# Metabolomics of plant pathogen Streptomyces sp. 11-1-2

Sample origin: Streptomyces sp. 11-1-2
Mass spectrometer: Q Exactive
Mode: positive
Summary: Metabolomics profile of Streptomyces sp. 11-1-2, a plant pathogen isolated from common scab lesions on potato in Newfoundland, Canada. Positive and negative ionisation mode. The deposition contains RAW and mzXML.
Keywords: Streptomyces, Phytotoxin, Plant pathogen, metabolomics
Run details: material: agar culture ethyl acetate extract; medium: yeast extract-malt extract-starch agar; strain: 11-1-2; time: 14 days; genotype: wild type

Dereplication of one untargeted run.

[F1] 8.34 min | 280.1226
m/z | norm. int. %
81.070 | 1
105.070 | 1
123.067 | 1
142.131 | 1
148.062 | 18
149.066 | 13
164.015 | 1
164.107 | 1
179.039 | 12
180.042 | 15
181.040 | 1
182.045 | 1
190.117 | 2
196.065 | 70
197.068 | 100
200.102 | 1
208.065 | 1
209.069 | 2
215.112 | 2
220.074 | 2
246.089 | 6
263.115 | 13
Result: Not annotated.

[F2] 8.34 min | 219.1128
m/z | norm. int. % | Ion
81.070 | 3 | 
84.045 | 7 | C4H6NO+
91.055 | 6 | C7H7+
93.070 | 5 | C7H9+
95.086 | 5 | C7H11+
105.070 | 6 | C8H9+
107.086 | 5 | C8H11+
109.101 | 3 | 
118.065 | 4 | 
119.086 | 5 | C9H11+
120.081 | 91 | C8H10N+ loss of C4H5NO2
121.101 | 8 | C9H13+ loss of C3H2N2O2
128.058 | 5 | 
130.065 | 5 | C9H8N+ loss of C3H7NO2
131.085 | 4 | 
132.044 | 6 | C8H6NO+ loss of C4H9NO
132.081 | 17 | C9H10N+ loss of C3H5NO2
133.101 | 3 | 
135.117 | 3 | 
142.065 | 3 | 
145.101 | 7 | C11H13+ loss of CH2N2O2
146.096 | 13 | C10H12N+ loss of C2H3NO2
147.117 | 2 | 
152.034 | 3 | 
159.092 | 48 | C10H11N2+ loss of C2H4O2
159.116 | 8 | 
160.076 | 100 | C10H10NO+ loss of C2H5NO
161.132 | 4 | 
173.132 | 3 | 
174.091 | 13 | C11H12NO+ loss of CH3NO
177.102 | 19 | C10H13N2O+ loss of C2H2O
191.118 | 10 | C11H15N2O+ loss of CO
201.102 | 15 | C12H13N2O+ loss of H2O
201.164 | 10 | 
202.086 | 3 | 
219.113 | 29 | precursor
Result: Composition C12H15N2O2+; not identified further. Estimated probability 1.00.

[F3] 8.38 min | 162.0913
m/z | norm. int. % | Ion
79.055 | 4 | C6H7+ loss of C4H5NO
81.071 | 2 | C6H9+ loss of C4H3NO
82.074 | 2 | 
84.045 | 1 | 
91.055 | 39 | C7H7+ loss of C3H5NO
92.058 | 2 | 
93.070 | 2 | C7H9+ loss of C3H3NO
94.074 | 1 | 
95.050 | 1 | 
103.055 | 3 | C8H7+ loss of C2H5NO
105.070 | 7 | C8H9+ loss of C2H3NO
106.066 | 9 | C7H8N+ loss of C3H4O
106.074 | 13 | 
116.050 | 2 | C8H6N+ loss of C2H6O
117.070 | 6 | C9H9+ loss of CH3NO
118.066 | 6 | C8H8N+ loss of C2H4O
118.074 | 1 | 
119.086 | 6 | C9H11+ loss of HNCO
120.045 | 1 | 
120.081 | 41 | C8H10N+ loss of C2H2O
120.089 | 11 | 
121.041 | 1 | 
121.065 | 2 | C8H9O+ loss of C2H3N
130.046 | 5 | 
132.081 | 1 | 
133.101 | 1 | 
134.060 | 14 | C8H8NO+ loss of C2H4
134.096 | 6 | C9H12N+ loss of CO
134.105 | 6 | 
138.019 | 3 | 
139.052 | 2 | 
144.045 | 3 | 
144.081 | 5 | C10H10N+ loss of H2O
145.065 | 1 | 
147.068 | 1 | 
162.091 | 100 | precursor
Result: Composition C10H12NO+; not identified further. Estimated probability 1.00.

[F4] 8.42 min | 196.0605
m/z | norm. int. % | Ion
80.050 | 2 | 
92.050 | 3 | 
93.034 | 1 | 
108.045 | 3 | 
110.060 | 28 | C6H8NO+ loss of C3H2O3
111.044 | 5 | C6H7O2+ loss of C3H3NO2
136.039 | 66 | C7H6NO2+ loss of C2H4O2
136.074 | 1 | 
150.055 | 1 | 
150.091 | 3 | 
151.075 | 1 | 
154.050 | 100 | C7H8NO3+ loss of C2H2O
168.102 | 1 | 
178.049 | 2 | 
178.085 | 2 | 
196.060 | 9 | precursor
Result: Ion C9H10NO4+, likely [M+H]+ of C9H9NO4; structure open. Class: Benzene and substituted derivatives. Estimated probability 0.99.
Structure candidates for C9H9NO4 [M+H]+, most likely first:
3-Acetamido-4-hydroxybenzoic acid, CC(=O)Nc1cc(C(=O)O)ccc1O (0.33)
4-acetamido-3-hydroxybenzoic acid, CC(=O)Nc1ccc(C(=O)O)cc1O (0.04)
not listed (0.63)

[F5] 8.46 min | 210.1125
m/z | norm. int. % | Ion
70.066 | 100 | C4H8N+
81.070 | 3 | 
86.097 | 39 | C5H12N+
91.055 | 3 | 
93.070 | 3 | 
95.050 | 2 | 
95.086 | 3 | 
97.065 | 3 | 
98.060 | 10 | C5H8NO+
105.070 | 4 | 
107.086 | 2 | 
109.065 | 3 | 
114.092 | 17 | C6H12NO+ loss of C5H4O2
119.086 | 3 | 
125.060 | 3 | 
127.087 | 2 | 
133.065 | 2 | 
133.101 | 2 | 
137.071 | 2 | 
138.128 | 20 | C9H16N+ loss of C2O3
147.117 | 3 | 
151.075 | 4 | C9H11O2+ loss of C2H5NO
151.087 | 2 | 
151.112 | 2 | 
152.079 | 11 | 
154.074 | 11 | 
155.154 | 11 | 
165.102 | 3 | 
166.122 | 5 | C10H16NO+ loss of CO2
167.081 | 7 | 
175.123 | 3 | 
182.084 | 3 | 
183.149 | 30 | 
193.097 | 3 | 
193.136 | 4 | 
194.117 | 6 | 
Result: Composition C11H16NO3+; not identified further. Estimated probability 0.96.

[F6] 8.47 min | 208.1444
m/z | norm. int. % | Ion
121.076 | 1 | 
138.091 | 1 | 
148.100 | 2 | 
149.107 | 23 | C9H13N2+ loss of C2H5NO
163.123 | 100 | C10H15N2+ loss of CH3NO
166.134 | 1 | 
176.107 | 2 | 
180.121 | 4 | 
190.049 | 1 | 
190.086 | 1 | 
191.118 | 59 | C11H15N2O+ loss of NH3
208.145 | 25 | precursor
Result: Composition C11H18N3O+; not identified further. Estimated probability 0.99.

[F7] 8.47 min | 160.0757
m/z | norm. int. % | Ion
79.055 | 19 | C6H7+ loss of C4H3NO
81.070 | 4 | 
89.039 | 10 | C7H5+ loss of C3H5NO
91.055 | 28 | C7H7+ loss of C3H3NO
92.058 | 5 | 
93.070 | 9 | C7H9+ loss of C3HNO
94.029 | 5 | C5H4NO+ loss of C5H6
95.050 | 7 | C6H7O+ loss of C4H3N
103.055 | 10 | C8H7+ loss of C2H3NO
105.034 | 22 | C7H5O+ loss of C3H5N
105.070 | 12 | C8H9+ loss of C2HNO
106.065 | 100 | C7H8N+ loss of C3H2O
106.073 | 21 | 
107.049 | 4 | C7H7O+ loss of C3H3N
116.050 | 23 | C8H6N+ loss of C2H4O
116.107 | 8 | 
117.070 | 25 | C9H9+ loss of HNCO
118.065 | 22 | C8H8N+ loss of C2H2O
119.086 | 11 | 
120.045 | 6 | C7H6NO+ loss of C3H4
120.081 | 75 | 
120.089 | 18 | 
121.065 | 29 | C8H9O+ loss of C2HN
130.046 | 7 | 
133.052 | 5 | 
134.060 | 84 | C8H8NO+ loss of C2H2
134.096 | 12 | 
134.105 | 13 | 
138.019 | 16 | 
139.051 | 4 | 
144.045 | 37 | C9H6NO+ loss of CH4
144.080 | 8 | 
145.065 | 20 | 
147.068 | 10 | 
152.034 | 32 | 
156.029 | 5 | 
Result: Composition C10H10NO+; not identified further. Estimated probability 0.95.

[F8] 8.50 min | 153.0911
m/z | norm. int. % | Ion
70.066 | 1 | 
71.050 | 2 | 
72.938 | 1 | 
79.055 | 3 | 
81.034 | 46 | C5H5O+ loss of C4H8O
81.070 | 8 | C6H9+ loss of C3H4O2
83.013 | 2 | 
84.081 | 1 | 
85.029 | 1 | 
85.065 | 2 | 
91.055 | 2 | 
93.070 | 2 | 
95.050 | 6 | C6H7O+ loss of C3H6O
95.086 | 12 | C7H11+ loss of C2H2O2
97.029 | 4 | 
97.065 | 3 | 
99.044 | 5 | C5H7O2+ loss of C4H6
99.081 | 2 | 
107.086 | 2 | 
109.065 | 58 | C7H9O+ loss of C2H4O
109.101 | 19 | C8H13+ loss of CO2
111.081 | 2 | 
112.052 | 1 | 
113.964 | 2 | 
114.091 | 3 | 
119.086 | 1 | 
127.075 | 4 | C7H11O2+ loss of C2H2
131.974 | 1 | 
137.060 | 100 | C8H9O2+ loss of CH4
137.096 | 10 | 
140.047 | 2 | 
Result: Composition C9H13O2+; not identified further. Estimated probability 0.98.

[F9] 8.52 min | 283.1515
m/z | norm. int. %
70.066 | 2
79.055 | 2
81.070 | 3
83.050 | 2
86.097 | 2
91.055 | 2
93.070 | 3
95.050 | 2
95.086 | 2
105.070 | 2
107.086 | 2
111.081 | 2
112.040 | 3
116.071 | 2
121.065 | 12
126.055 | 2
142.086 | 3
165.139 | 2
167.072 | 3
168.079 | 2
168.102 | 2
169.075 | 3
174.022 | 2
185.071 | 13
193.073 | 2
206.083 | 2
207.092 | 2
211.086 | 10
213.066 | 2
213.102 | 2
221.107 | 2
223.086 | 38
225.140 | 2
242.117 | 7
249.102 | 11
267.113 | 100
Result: No confident match or formula.

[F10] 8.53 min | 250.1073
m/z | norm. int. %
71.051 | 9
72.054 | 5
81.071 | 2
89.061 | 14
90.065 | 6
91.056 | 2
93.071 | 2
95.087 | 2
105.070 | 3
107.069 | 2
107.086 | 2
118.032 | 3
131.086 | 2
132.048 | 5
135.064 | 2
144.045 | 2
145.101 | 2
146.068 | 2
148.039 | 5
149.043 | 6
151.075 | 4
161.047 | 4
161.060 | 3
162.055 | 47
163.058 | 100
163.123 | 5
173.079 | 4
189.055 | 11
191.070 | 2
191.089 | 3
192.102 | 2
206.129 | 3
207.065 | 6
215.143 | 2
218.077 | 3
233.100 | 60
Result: No confident match or formula.

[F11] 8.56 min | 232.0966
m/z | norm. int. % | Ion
70.066 | 7 | C4H8N+
75.045 | 4 | 
79.055 | 1 | 
91.055 | 2 | 
106.065 | 6 | C7H8N+
118.065 | 2 | 
121.065 | 3 | 
130.065 | 5 | C9H8N+
132.044 | 3 | 
132.081 | 2 | 
133.052 | 5 | 
134.060 | 47 | C8H8NO+ loss of C5H6O2
137.071 | 2 | 
144.081 | 1 | 
146.060 | 100 | C9H8NO+ loss of C4H6O2
148.076 | 9 | C9H10NO+ loss of C4H4O2
149.107 | 3 | 
158.060 | 1 | 
158.096 | 1 | 
160.075 | 9 | C10H10NO+ loss of C3H4O2
160.111 | 1 | 
162.055 | 22 | C9H8NO2+ loss of C4H6O
170.096 | 5 | C12H12N+ loss of CH2O3
172.075 | 3 | 
173.071 | 1 | 
174.054 | 1 | 
174.090 | 1 | 
176.071 | 7 | C10H10NO2+ loss of C3H4O
183.068 | 2 | 
186.091 | 3 | 
188.070 | 3 | 
188.106 | 5 | C12H14NO+ loss of CO2
190.083 | 1 | 
198.091 | 6 | 
216.064 | 3 | 
216.101 | 5 | 
Result: Ion formula probably C13H14NO3+. This ion alone may not settle the call. Estimated probability 0.88.

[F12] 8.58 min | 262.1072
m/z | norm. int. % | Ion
81.070 | 7 | C6H9+
85.029 | 16 | C4H5O2+
86.097 | 10 | 
87.045 | 7 | C4H7O2+
91.055 | 7 | C7H7+
113.024 | 19 | C5H5O3+
121.065 | 15 | C8H9O+
122.068 | 6 | 
130.065 | 7 | C9H8N+
132.045 | 7 | C8H6NO+
136.062 | 6 | 
146.060 | 9 | C9H8NO+
148.039 | 16 | C8H6NO2+
160.075 | 12 | C10H10NO+
162.055 | 11 | C9H8NO2+
170.060 | 8 | C11H8NO+ loss of C3H8O3
172.075 | 7 | C11H10NO+ loss of C3H6O3
174.055 | 27 | C10H8NO2+ loss of C4H8O2
174.090 | 8 | 
175.063 | 17 | C10H9NO2+•
176.071 | 11 | C10H10NO2+ loss of C4H6O2
177.042 | 7 | C9H7NO3+•
188.071 | 50 | C11H10NO2+ loss of C3H6O2
200.070 | 6 | 
202.086 | 13 | C12H12NO2+ loss of C2H4O2
204.066 | 21 | C11H10NO3+ loss of C3H6O
212.091 | 9 | C10H14NO4+ loss of C4H2
214.085 | 6 | 
216.066 | 60 | C12H10NO3+ loss of C2H6O
216.102 | 11 | C13H14NO2+ loss of CH2O2
218.129 | 6 | 
226.085 | 10 | 
232.097 | 18 | C13H14NO3+ loss of CH2O
244.061 | 13 | 
244.098 | 28 | C14H14NO3+ loss of H2O
262.108 | 100 | precursor
Result: Composition C14H16NO4+; not identified further. Estimated probability 0.99.

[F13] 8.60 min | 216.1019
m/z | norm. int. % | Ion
83.050 | 4 | C5H7O+
91.055 | 2 | 
118.065 | 2 | 
128.062 | 5 | 
129.070 | 3 | 
132.044 | 76 | C8H6NO+ loss of C5H8O
133.052 | 15 | C8H7NO+•
143.085 | 9 | C11H11+ loss of C2H3NO2
144.080 | 3 | 
145.052 | 12 | C9H7NO+•
145.089 | 5 | 
145.101 | 7 | C11H13+ loss of C2HNO2
146.060 | 33 | C9H8NO+ loss of C4H6O
146.096 | 9 | C10H12N+ loss of C3H2O2
155.073 | 5 | 
155.086 | 4 | C12H11+ loss of CH3NO2
158.060 | 5 | C10H8NO+ loss of C3H6O
159.068 | 5 | 
160.075 | 3 | 
160.112 | 11 | C11H14N+ loss of C2O2
170.060 | 4 | C11H8NO+ loss of C2H6O
170.096 | 29 | C12H12N+ loss of CH2O2
171.080 | 5 | C12H11O+ loss of CH3NO
172.075 | 3 | 
173.083 | 4 | 
174.057 | 5 | 
174.091 | 76 | C11H12NO+ loss of C2H2O
180.121 | 4 | 
183.068 | 18 | C12H9NO+•
186.055 | 3 | C11H8NO2+ loss of C2H6
188.071 | 3 | C11H10NO2+ loss of C2H4
188.107 | 15 | C12H14NO+ loss of CO
198.091 | 52 | C13H12NO+ loss of H2O
198.131 | 16 | 
201.078 | 14 | C12H11NO2+•
216.102 | 100 | precursor
Result: Composition C13H14NO2+; not identified further. Estimated probability 0.99.

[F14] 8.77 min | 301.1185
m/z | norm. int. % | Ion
79.055 | 6 | C6H7+
81.070 | 8 | C6H9+
91.055 | 6 | C7H7+
93.070 | 9 | C7H9+
95.086 | 7 | C7H11+
105.070 | 6 | C8H9+
107.086 | 7 | C8H11+
119.086 | 6 | C9H11+
121.101 | 8 | C9H13+
131.086 | 5 | C10H11+
135.117 | 5 | 
145.101 | 9 | C11H13+
156.102 | 14 | 
161.059 | 6 | C10H9O2+
163.112 | 8 | 
176.047 | 7 | 
189.055 | 88 | C11H9O3+
191.070 | 6 | C11H11O3+
198.079 | 8 | 
210.091 | 9 | C14H12NO+ loss of C2H5NO3
211.087 | 5 | C13H11N2O+ loss of C3H6O3
212.092 | 9 | C10H14NO4+ loss of C6H3N
213.103 | 18 | C13H13N2O+ loss of C3H4O3
217.049 | 37 | C12H9O4+ loss of C4H8N2
225.066 | 7 | C13H9N2O2+ loss of C3H8O2
226.074 | 36 | C13H10N2O2+•
227.084 | 8 | 
227.118 | 23 | C14H15N2O+ loss of C2H2O3
229.097 | 19 | C13H13N2O2+ loss of C3H4O2
240.089 | 20 | C14H12N2O2+•
241.097 | 100 | C14H13N2O2+ loss of C2H4O2
255.113 | 82 | C15H15N2O2+ loss of CH2O2
259.060 | 44 | 
283.063 | 12 | 
283.108 | 69 | C16H15N2O3+ loss of H2O
301.119 | 22 | precursor
Result: Ion formula probably C16H17N2O4+. Estimated probability 0.84.

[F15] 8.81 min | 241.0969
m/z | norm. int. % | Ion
81.070 | 2 | 
82.066 | 29 | C5H8N+
84.081 | 3 | 
86.097 | 7 | 
93.070 | 2 | 
95.086 | 2 | 
100.076 | 5 | 
107.086 | 3 | 
109.065 | 2 | 
109.101 | 1 | 
121.101 | 3 | 
123.081 | 1 | 
125.096 | 1 | 
135.117 | 1 | 
149.096 | 2 | 
154.065 | 4 | C11H8N+ loss of C3H5NO2
163.111 | 1 | 
167.154 | 2 | 
177.127 | 2 | 
179.106 | 1 | 
181.076 | 14 | C12H9N2+ loss of C2H4O2
181.121 | 1 | 
195.149 | 25 | 
199.087 | 100 | C12H11N2O+ loss of C2H2O
205.122 | 1 | 
223.146 | 6 | 
227.081 | 59 | C13H11N2O2+ loss of CH2
241.097 | 25 | precursor
Result: Ion C14H13N2O2+, likely [M+H]+ of C14H12N2O2; structure open. Estimated probability 0.95.
Structure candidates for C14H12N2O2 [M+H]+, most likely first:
COC(=O)c1cc2c([nH]c3ccccc32)c(C)n1 (0.16)
not listed (0.84)

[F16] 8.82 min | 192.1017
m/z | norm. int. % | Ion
74.061 | 18 | C3H8NO+
79.055 | 3 | C6H7+
91.055 | 28 | C7H7+
93.070 | 3 | C7H9+ loss of C4H5NO2
98.060 | 7 | C5H8NO+ loss of C6H6O
105.070 | 8 | C8H9+ loss of C3H5NO2
107.049 | 25 | C7H7O+ loss of C4H7NO
118.065 | 3 | C8H8N+ loss of C3H6O2
119.086 | 9 | C9H11+ loss of C2H3NO2
120.081 | 4 | C8H10N+ loss of C3H4O2
122.060 | 5 | C7H8NO+ loss of C4H6O
125.023 | 6 | 
129.070 | 6 | C10H9+ loss of CH5NO2
131.086 | 3 | C10H11+ loss of CH3NO2
132.044 | 7 | C8H6NO+ loss of C3H8O
132.081 | 11 | C9H10N+ loss of C2H4O2
132.089 | 3 | 
133.101 | 4 | C10H13+ loss of CHNO2
136.076 | 5 | C8H10NO+ loss of C3H4O
146.060 | 37 | C9H8NO+ loss of C2H6O
146.096 | 12 | C10H12N+ loss of CH2O2
147.080 | 60 | C10H11O+ loss of CH3NO
147.117 | 17 | 
148.075 | 3 | C9H10NO+ loss of C2H4O
149.096 | 5 | C10H13O+ loss of HNCO
150.091 | 6 | C9H12NO+ loss of C2H2O
157.065 | 4 | C11H9O+ loss of H2O + NH3
160.051 | 3 | 
164.070 | 12 | C9H10NO2+ loss of C2H4
164.105 | 4 | 
174.055 | 6 | 
174.091 | 31 | C11H12NO+ loss of H2O
175.075 | 18 | C11H11O2+ loss of NH3
175.087 | 10 | 
177.041 | 13 | 
192.101 | 100 | precursor
Result: Composition C11H14NO2+; not identified further. Estimated probability 0.96.

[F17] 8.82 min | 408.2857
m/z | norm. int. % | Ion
79.055 | 1 | C6H7+
81.070 | 8 | C6H9+
83.086 | 3 | C6H11+
93.070 | 3 | C7H9+
95.086 | 6 | C7H11+
97.102 | 2 | C7H13+
107.086 | 8 | C8H11+
109.065 | 2 | C7H9O+
109.101 | 4 | C8H13+
111.081 | 2 | C7H11O+
111.092 | 2 | C6H11N2+
121.101 | 5 | C9H13+
123.117 | 3 | C9H15+
125.023 | 3 | C6H5O3+
125.060 | 3 | C7H9O2+
125.096 | 1 | C8H13O+
135.117 | 2 | C10H15+
153.055 | 3 | C8H9O3+
155.070 | 11 | C8H11O3+
163.148 | 8 | C12H19+
167.070 | 2 | C9H11O3+
168.102 | 3 | C9H14NO2+
181.159 | 2 | C12H21O+
188.143 | 1 | C13H18N+
193.086 | 2 | C11H13O3+
195.102 | 3 | C11H15O3+
198.185 | 6 | C12H24NO+
205.170 | 5 | C13H21N2+
254.222 | 21 | C14H28N3O+
303.206 | 1 | 
334.237 | 4 | C20H32NO3+ loss of C2H6N2O
352.248 | 9 | C20H34NO4+ loss of C2H4N2
359.233 | 2 | C21H31N2O3+ loss of CH7NO
377.244 | 2 | C21H33N2O4+ loss of CH5N
391.259 | 4 | C22H35N2O4+ loss of NH3
408.285 | 100 | precursor
Result: Ion C22H38N3O4+, likely [M+H]+ of C22H37N3O4; structure open. Estimated probability 0.73.

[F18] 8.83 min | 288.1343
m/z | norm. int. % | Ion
70.066 | 6 | C4H8N+
71.050 | 4 | C4H7O+
79.055 | 1 | 
81.070 | 1 | 
93.070 | 1 | 
94.066 | 1 | 
95.086 | 1 | 
105.070 | 2 | 
107.086 | 1 | 
119.086 | 1 | 
120.045 | 1 | 
120.081 | 3 | 
121.101 | 1 | 
125.071 | 72 | C6H9N2O+
130.098 | 2 | 
132.044 | 3 | 
140.107 | 1 | 
141.066 | 2 | 
146.060 | 3 | 
153.066 | 16 | C7H9N2O2+
171.077 | 2 | 
174.055 | 8 | C10H8NO2+
195.076 | 100 | C9H11N2O3+ loss of C6H7N
211.148 | 2 | 
222.149 | 1 | 
226.155 | 2 | 
242.131 | 2 | 
244.165 | 15 | 
288.132 | 7 | precursor
Result: Composition C15H18N3O3+; not identified further. Estimated probability 1.00.
